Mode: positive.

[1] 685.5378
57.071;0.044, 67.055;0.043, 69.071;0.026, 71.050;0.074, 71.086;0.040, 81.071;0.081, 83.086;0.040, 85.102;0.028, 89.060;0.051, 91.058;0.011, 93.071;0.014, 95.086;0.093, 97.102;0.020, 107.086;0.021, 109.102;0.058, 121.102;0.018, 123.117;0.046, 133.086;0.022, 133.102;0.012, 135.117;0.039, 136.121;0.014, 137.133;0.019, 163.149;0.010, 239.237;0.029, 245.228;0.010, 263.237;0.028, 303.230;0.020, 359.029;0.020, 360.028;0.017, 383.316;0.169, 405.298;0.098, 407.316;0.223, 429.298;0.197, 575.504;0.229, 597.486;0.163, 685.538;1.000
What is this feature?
C41H74NaO6+; most likely C41H74O6 as [M+Na]+. No structure assigned. Estimated probability 0.96. tR 857 s. Collision energy 27.5.
Fragment ions: 57.071 = C4H9+ | 67.055 = C5H7+ | 69.071 = C5H9+ | 71.050 = C4H7O+ | 71.086 = C5H11+ | 81.071 = C6H9+ | 83.086 = C6H11+ | 85.102 = C6H13+ | 93.071 = C7H9+ | 95.086 = C7H11+ | 97.102 = C7H13+ | 107.086 = C8H11+ | 109.102 = C8H13+ | 133.102 = C10H13+ | 137.133 = C10H17+ | 163.149 = C12H19+ | 239.237 = C16H31O+ | 245.228 = C18H29+ | 263.237 = C18H31O+ | 303.230 = C18H32NaO2+ | 405.298 = C23H42NaO4+ | 429.298 = C25H42NaO4+ | 597.486 = C37H66NaO4+ (C4H8O2 lost) | 685.538 = C41H74NaO6+ precursor

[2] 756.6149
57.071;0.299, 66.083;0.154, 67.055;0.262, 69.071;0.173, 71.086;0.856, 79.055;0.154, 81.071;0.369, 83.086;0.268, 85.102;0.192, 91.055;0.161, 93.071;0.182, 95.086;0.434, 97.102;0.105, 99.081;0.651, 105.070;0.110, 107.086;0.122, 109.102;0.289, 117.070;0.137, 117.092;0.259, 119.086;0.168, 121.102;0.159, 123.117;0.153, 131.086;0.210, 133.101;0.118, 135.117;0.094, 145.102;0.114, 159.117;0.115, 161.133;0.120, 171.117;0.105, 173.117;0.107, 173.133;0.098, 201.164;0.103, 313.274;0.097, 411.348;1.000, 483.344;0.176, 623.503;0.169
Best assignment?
Ion formula probably C47H82NO6+. tR 869 s. Collision energy 27.5.
Fragment ions: 57.071 = C4H9+ | 67.055 = C5H7+ | 69.071 = C5H9+ | 71.086 = C5H11+ | 79.055 = C6H7+ | 81.071 = C6H9+ | 83.086 = C6H11+ | 85.102 = C6H13+ | 91.055 = C7H7+ | 93.071 = C7H9+ | 95.086 = C7H11+ | 97.102 = C7H13+ | 99.081 = C6H11O+ | 105.070 = C8H9+ | 107.086 = C8H11+ | 109.102 = C8H13+ | 117.070 = C9H9+ | 117.092 = C6H13O2+ | 119.086 = C9H11+ | 131.086 = C10H11+ | 133.101 = C10H13+ | 145.102 = C11H13+ | 159.117 = C12H15+ | 161.133 = C12H17+ | 171.117 = C13H15+ | 173.117 = C9H17O3+ | 173.133 = C13H17+ | 201.164 = C15H21+ | 313.274 = C19H37O3+ | 411.348 = C25H47O4+

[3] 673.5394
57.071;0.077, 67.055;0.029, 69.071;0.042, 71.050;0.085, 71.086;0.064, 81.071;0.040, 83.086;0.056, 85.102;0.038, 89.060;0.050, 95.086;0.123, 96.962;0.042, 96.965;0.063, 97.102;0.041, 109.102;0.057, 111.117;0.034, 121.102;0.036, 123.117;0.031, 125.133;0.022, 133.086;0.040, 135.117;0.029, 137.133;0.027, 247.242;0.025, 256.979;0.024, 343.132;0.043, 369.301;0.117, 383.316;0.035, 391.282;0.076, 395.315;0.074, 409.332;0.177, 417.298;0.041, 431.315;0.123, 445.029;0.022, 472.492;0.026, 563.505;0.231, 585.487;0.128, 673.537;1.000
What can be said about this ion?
C40H74NaO6+; most likely C40H74O6 as [M+Na]+. No structure assigned. Estimated probability 0.96. tR 878 s. Collision energy 27.5.
Fragment ions: 57.071 = C4H9+ | 67.055 = C5H7+ | 69.071 = C5H9+ | 71.050 = C4H7O+ | 71.086 = C5H11+ | 81.071 = C6H9+ | 83.086 = C6H11+ | 85.102 = C6H13+ | 95.086 = C7H11+ | 97.102 = C7H13+ | 109.102 = C8H13+ | 111.117 = C8H15+ | 125.133 = C9H17+ | 137.133 = C10H17+ | 369.301 = C22H41O4+ | 383.316 = C21H44NaO4+ | 395.315 = C22H44NaO4+ | 417.298 = C24H42NaO4+ | 431.315 = C25H44NaO4+ | 585.487 = C36H66NaO4+ (C4H8O2 lost) | 673.537 = C40H74NaO6+ precursor

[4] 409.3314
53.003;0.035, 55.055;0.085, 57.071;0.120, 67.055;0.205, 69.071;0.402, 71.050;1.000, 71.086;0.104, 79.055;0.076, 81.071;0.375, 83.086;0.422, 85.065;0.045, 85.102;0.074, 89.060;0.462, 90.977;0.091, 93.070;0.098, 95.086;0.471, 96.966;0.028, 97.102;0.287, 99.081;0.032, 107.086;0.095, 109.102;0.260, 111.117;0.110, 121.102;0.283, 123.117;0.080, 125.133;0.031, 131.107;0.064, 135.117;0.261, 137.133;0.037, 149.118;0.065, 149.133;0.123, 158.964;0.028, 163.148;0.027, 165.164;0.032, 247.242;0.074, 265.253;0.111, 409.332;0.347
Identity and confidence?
The ion is C25H45O4+. Estimated probability 0.98. tR 923 s. Collision energy 27.5.
Fragment ions: 55.055 = C4H7+ | 57.071 = C4H9+ | 67.055 = C5H7+ | 69.071 = C5H9+ | 71.050 = C4H7O+ | 71.086 = C5H11+ | 79.055 = C6H7+ | 81.071 = C6H9+ | 83.086 = C6H11+ | 85.065 = C5H9O+ | 85.102 = C6H13+ | 93.070 = C7H9+ | 95.086 = C7H11+ | 97.102 = C7H13+ | 107.086 = C8H11+ | 109.102 = C8H13+ | 111.117 = C8H15+ | 131.107 = C7H15O2+ | 265.253 = C18H33O+ | 409.332 = C25H45O4+ precursor

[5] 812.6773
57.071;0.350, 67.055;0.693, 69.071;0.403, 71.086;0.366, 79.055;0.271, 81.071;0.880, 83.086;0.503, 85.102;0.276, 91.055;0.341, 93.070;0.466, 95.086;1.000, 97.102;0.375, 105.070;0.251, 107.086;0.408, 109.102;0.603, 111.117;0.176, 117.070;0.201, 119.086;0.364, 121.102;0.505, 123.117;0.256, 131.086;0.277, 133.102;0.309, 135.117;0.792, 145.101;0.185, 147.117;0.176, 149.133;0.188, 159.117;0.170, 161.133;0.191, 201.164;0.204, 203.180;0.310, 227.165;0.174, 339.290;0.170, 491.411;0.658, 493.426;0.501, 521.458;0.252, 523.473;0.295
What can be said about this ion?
C51H90NO6+; most likely C51H86O6 as [M+NH4]+. No structure assigned. Estimated probability 0.92. tR 968 s. Collision energy 27.5.
Fragment ions: 57.071 = C4H9+ | 67.055 = C5H7+ | 69.071 = C5H9+ | 71.086 = C5H11+ | 79.055 = C6H7+ | 81.071 = C6H9+ | 83.086 = C6H11+ | 85.102 = C6H13+ | 91.055 = C7H7+ | 93.070 = C7H9+ | 95.086 = C7H11+ | 97.102 = C7H13+ | 105.070 = C8H9+ | 107.086 = C8H11+ | 109.102 = C8H13+ | 111.117 = C8H15+ | 117.070 = C9H9+ | 119.086 = C9H11+ | 131.086 = C10H11+ | 133.102 = C10H13+ | 145.101 = C11H13+ | 147.117 = C11H15+ | 159.117 = C12H15+ | 161.133 = C12H17+ | 201.164 = C15H21+ | 203.180 = C15H23+ | 227.165 = C13H23O3+ | 339.290 = C21H39O3+ | 491.411 = C31H55O4+ | 493.426 = C31H57O4+ | 521.458 = C33H61O4+ | 523.473 = C33H63O4+

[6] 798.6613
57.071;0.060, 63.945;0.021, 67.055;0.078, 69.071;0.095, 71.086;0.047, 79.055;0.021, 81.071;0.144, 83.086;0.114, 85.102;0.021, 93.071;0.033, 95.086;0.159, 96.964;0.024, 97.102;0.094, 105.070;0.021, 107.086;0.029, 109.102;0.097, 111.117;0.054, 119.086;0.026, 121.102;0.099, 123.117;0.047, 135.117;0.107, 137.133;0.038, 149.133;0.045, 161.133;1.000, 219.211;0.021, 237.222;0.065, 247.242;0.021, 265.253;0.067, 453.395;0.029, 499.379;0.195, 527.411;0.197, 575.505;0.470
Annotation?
Ion formula probably C50H88NO6+. tR 968 s. Collision energy 27.5.
Fragment ions: 57.071 = C4H9+ | 67.055 = C5H7+ | 69.071 = C5H9+ | 71.086 = C5H11+ | 81.071 = C6H9+ | 83.086 = C6H11+ | 95.086 = C7H11+ | 97.102 = C7H13+ | 109.102 = C8H13+ | 111.117 = C8H15+ | 161.133 = C12H17+ | 237.222 = C16H29O+ | 265.253 = C18H33O+ | 499.379 = C32H51O4+ | 527.411 = C34H55O4+ | 575.505 = C37H67O4+

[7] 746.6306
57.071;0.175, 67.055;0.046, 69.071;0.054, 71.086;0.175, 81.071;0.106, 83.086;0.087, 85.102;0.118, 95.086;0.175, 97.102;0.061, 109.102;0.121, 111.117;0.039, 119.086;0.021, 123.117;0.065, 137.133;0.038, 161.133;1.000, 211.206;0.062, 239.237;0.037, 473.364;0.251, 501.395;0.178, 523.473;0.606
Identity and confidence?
C46H84NO6+; most likely C46H80O6 as [M+NH4]+. No structure assigned. Class: Glycerolipids. Estimated probability 0.90. tR 980 s. Collision energy 27.5.
Candidates for C46H80O6 [M+NH4]+, with the chance of each: CCCCCCCCCCCCCCCC(=O)OCC(COC(=O)CCCCCCCCCCCCC)OC(=O)C(C)c1ccc(CC(C)C)cc1 (in silico), p=15% | CCCCCCCCCCCCCCCC(=O)OCC(COC(=O)C(C)c1ccc(CC(C)C)cc1)OC(=O)CCCCCCCCCCCCC (in silico), p=4% | not listed, p=81%
Fragment ions: 57.071 = C4H9+ | 67.055 = C5H7+ | 69.071 = C5H9+ | 71.086 = C5H11+ | 81.071 = C6H9+ | 83.086 = C6H11+ | 85.102 = C6H13+ | 95.086 = C7H11+ | 97.102 = C7H13+ | 109.102 = C8H13+ | 161.133 = C12H17+ | 211.206 = C14H27O+ | 473.364 = C30H49O4+ | 501.395 = C32H53O4+ | 523.473 = C33H63O4+

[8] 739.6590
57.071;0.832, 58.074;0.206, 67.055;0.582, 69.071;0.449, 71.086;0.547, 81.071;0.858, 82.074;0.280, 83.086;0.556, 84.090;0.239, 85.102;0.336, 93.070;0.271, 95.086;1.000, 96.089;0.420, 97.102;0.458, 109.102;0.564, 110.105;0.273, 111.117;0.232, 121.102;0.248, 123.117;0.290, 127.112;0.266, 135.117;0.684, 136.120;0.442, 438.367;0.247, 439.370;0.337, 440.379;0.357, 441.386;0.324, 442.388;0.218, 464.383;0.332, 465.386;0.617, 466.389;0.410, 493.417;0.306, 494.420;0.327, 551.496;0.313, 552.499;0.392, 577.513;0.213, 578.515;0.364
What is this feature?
The ion is C44H87N2O6+. Another ion of the same compound would help confirm this. Estimated probability 0.91. tR 985 s. Collision energy 27.5.
Fragment ions: 57.071 = C4H9+ | 67.055 = C5H7+ | 69.071 = C5H9+ | 71.086 = C5H11+ | 81.071 = C6H9+ | 83.086 = C6H11+ | 85.102 = C6H13+ | 93.070 = C7H9+ | 95.086 = C7H11+ | 97.102 = C7H13+ | 109.102 = C8H13+ | 111.117 = C8H15+ | 127.112 = C8H15O+ | 578.515 = C36H68NO4+

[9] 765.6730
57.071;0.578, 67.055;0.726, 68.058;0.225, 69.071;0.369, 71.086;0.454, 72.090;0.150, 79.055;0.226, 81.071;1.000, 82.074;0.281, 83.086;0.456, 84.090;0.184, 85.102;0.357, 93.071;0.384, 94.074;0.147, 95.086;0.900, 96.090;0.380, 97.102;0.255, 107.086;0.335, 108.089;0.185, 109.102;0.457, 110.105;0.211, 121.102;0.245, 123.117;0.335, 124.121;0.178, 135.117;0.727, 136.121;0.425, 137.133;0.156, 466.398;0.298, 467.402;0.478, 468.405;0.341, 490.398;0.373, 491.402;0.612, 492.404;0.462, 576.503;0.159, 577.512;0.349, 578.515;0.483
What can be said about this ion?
The ion is C46H89N2O6+. Another ion of the same compound would help confirm this. Estimated probability 0.91. tR 996 s. Collision energy 27.5.
Fragment ions: 57.071 = C4H9+ | 67.055 = C5H7+ | 69.071 = C5H9+ | 71.086 = C5H11+ | 79.055 = C6H7+ | 81.071 = C6H9+ | 83.086 = C6H11+ | 85.102 = C6H13+ | 93.071 = C7H9+ | 95.086 = C7H11+ | 97.102 = C7H13+ | 107.086 = C8H11+ | 109.102 = C8H13+ | 137.133 = C10H17+ | 468.405 = C28H54NO4+ | 576.503 = C36H66NO4+ | 577.512 = C36H67NO4+•

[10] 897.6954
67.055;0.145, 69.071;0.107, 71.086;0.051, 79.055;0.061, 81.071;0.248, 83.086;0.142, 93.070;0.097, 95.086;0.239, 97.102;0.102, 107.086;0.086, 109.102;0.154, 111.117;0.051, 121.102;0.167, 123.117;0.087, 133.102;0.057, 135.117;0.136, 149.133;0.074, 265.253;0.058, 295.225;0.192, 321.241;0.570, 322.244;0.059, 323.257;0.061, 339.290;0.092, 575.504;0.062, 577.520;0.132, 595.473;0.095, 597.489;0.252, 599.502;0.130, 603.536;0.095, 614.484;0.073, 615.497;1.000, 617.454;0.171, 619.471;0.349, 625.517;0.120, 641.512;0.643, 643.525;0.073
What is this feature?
C57H94NaO6+; most likely C57H94O6 as [M+Na]+. No structure assigned. Class: Glycerolipids. Estimated probability 0.92. tR 1022 s. Collision energy 27.5.
Fragment ions: 67.055 = C5H7+ | 69.071 = C5H9+ | 71.086 = C5H11+ | 79.055 = C6H7+ | 81.071 = C6H9+ | 83.086 = C6H11+ | 93.070 = C7H9+ | 95.086 = C7H11+ | 97.102 = C7H13+ | 107.086 = C8H11+ | 109.102 = C8H13+ | 111.117 = C8H15+ | 133.102 = C10H13+ | 265.253 = C18H33O+ | 295.225 = C16H32NaO3+ | 321.241 = C18H34NaO3+ | 323.257 = C18H36NaO3+ | 599.502 = C37H68NaO4+ | 615.497 = C37H68NaO5+ | 619.471 = C39H64NaO4+ | 625.517 = C39H70NaO4+

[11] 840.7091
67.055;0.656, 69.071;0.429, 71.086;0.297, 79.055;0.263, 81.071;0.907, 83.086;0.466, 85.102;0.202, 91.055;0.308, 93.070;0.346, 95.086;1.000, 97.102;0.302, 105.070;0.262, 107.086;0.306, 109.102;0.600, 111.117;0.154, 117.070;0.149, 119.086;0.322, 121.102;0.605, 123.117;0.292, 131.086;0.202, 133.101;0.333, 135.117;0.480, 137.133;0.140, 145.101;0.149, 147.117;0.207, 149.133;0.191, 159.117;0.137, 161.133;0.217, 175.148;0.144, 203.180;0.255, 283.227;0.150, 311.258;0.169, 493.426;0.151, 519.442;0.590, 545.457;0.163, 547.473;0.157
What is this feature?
C53H94NO6+; most likely C53H90O6 as [M+NH4]+. No structure assigned. Class: Glycerolipids. Estimated probability 1.00. tR 1024 s. Collision energy 27.5.
Fragment ions: 67.055 = C5H7+ | 69.071 = C5H9+ | 71.086 = C5H11+ | 79.055 = C6H7+ | 81.071 = C6H9+ | 83.086 = C6H11+ | 85.102 = C6H13+ | 91.055 = C7H7+ | 93.070 = C7H9+ | 95.086 = C7H11+ | 97.102 = C7H13+ | 105.070 = C8H9+ | 107.086 = C8H11+ | 109.102 = C8H13+ | 111.117 = C8H15+ | 117.070 = C9H9+ | 119.086 = C9H11+ | 131.086 = C10H11+ | 133.101 = C10H13+ | 137.133 = C10H17+ | 145.101 = C11H13+ | 147.117 = C11H15+ | 159.117 = C12H15+ | 161.133 = C12H17+ | 175.148 = C13H19+ | 203.180 = C15H23+ | 283.227 = C17H31O3+ | 493.426 = C31H57O4+ | 519.442 = C33H59O4+ | 545.457 = C35H61O4+ | 547.473 = C35H63O4+

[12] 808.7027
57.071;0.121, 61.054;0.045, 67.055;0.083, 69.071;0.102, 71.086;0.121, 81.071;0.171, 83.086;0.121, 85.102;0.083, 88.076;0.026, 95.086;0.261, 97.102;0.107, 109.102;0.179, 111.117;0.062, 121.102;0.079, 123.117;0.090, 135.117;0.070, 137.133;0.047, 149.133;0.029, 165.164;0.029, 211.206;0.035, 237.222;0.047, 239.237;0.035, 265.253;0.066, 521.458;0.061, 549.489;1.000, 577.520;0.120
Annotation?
The ion is C49H94NO7+. Another ion of the same compound would help confirm this. Estimated probability 0.96. tR 1037 s. Collision energy 27.5.
Fragment ions: 57.071 = C4H9+ | 67.055 = C5H7+ | 69.071 = C5H9+ | 71.086 = C5H11+ | 81.071 = C6H9+ | 83.086 = C6H11+ | 85.102 = C6H13+ | 95.086 = C7H11+ | 97.102 = C7H13+ | 109.102 = C8H13+ | 111.117 = C8H15+ | 137.133 = C10H17+ | 237.222 = C16H29O+ | 265.253 = C18H33O+ | 521.458 = C33H61O4+ | 549.489 = C35H65O4+ | 577.520 = C37H69O4+

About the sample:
Organism: Homo sapiens
Instrument: Thermo Q Exactive Orbitrap
Run details: clinical group: healthy; material: adipose tissue; extract: hexane phase (neutral lipids); extraction phase: HEX; chromatography: Reversed phase; Thermo Accucore C18 (150 x 2.1mm,2.6um); sample source: Gluteal WAT
Project: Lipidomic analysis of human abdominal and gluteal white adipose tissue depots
